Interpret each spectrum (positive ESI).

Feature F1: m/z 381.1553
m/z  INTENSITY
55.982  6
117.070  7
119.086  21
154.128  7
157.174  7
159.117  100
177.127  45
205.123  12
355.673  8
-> Fragments: 177.127 C12H17O+, 159.117 C12H15+, 119.086 C9H11+. Ion formula C19H25O8+; adduct and structure open. Retention 123 s.

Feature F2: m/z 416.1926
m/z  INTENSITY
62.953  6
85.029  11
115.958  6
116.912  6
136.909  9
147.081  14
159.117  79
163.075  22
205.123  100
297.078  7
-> Ion C19H30NO9+, likely [M+NH4]+ of C19H26O9; structure open. Retention 123 s.

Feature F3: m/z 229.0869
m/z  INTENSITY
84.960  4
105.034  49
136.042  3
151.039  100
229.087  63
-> Ion C14H13O3+, likely [M+H]+ of C14H12O3; structure open. Retention 138 s.
Possible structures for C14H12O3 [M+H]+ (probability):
oxybenzone, COc1ccc(C(=O)c2ccccc2)c(O)c1 0.44
(2-hydroxy-5-methoxyphenyl)-phenylmethanone, COc1ccc(O)c(C(=O)c2ccccc2)c1 0.06
(4-hydroxy-3-methoxyphenyl)-phenylmethanone, COc1cc(C(=O)c2ccccc2)ccc1O 0.05
(2,6-dihydroxy-4-methylphenyl)-phenylmethanone, Cc1cc(O)c(C(=O)c2ccccc2)c(O)c1 0.04
other 0.41

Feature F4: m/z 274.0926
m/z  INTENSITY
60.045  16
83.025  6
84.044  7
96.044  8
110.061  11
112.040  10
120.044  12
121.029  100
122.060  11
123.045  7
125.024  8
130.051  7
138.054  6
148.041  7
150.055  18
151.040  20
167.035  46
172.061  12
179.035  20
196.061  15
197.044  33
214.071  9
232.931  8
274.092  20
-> Ion formula C11H16NO7+; adduct and structure open. Likely class: Organooxygen compounds. Retention 183 s.

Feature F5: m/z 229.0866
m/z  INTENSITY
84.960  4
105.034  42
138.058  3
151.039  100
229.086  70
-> Ion C14H13O3+, likely [M+H]+ of C14H12O3; structure open. Retention 282 s.
Possible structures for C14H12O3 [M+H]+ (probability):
oxybenzone, COc1ccc(C(=O)c2ccccc2)c(O)c1 0.44
(2-hydroxy-5-methoxyphenyl)-phenylmethanone, COc1ccc(O)c(C(=O)c2ccccc2)c1 0.06
(4-hydroxy-3-methoxyphenyl)-phenylmethanone, COc1cc(C(=O)c2ccccc2)ccc1O 0.05
other 0.45

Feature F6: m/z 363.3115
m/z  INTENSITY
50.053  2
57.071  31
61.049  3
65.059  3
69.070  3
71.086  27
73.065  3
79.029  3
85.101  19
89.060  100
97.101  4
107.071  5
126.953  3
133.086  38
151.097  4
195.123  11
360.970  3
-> [M+H]+ of C20H42O5. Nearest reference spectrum 3,6,9,12-Tetraoxatetracosan-1-ol, CCCCCCCCCCCCOCCOCCOCCOCCO; the fit is partial, so an isomer is as likely. Chain isomers are possible. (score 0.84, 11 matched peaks). Retention 365 s.

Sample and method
Sample origin: Homo sapiens
MS platform: Q Exactive
Study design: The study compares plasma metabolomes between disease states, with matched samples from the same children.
Sample metadata: extract: methanol-water 4:1; clinical group: Kawasaki disease, acute illness; method: C18 reverse phase, positive mode, Q Exactive; material: blood plasma
Project: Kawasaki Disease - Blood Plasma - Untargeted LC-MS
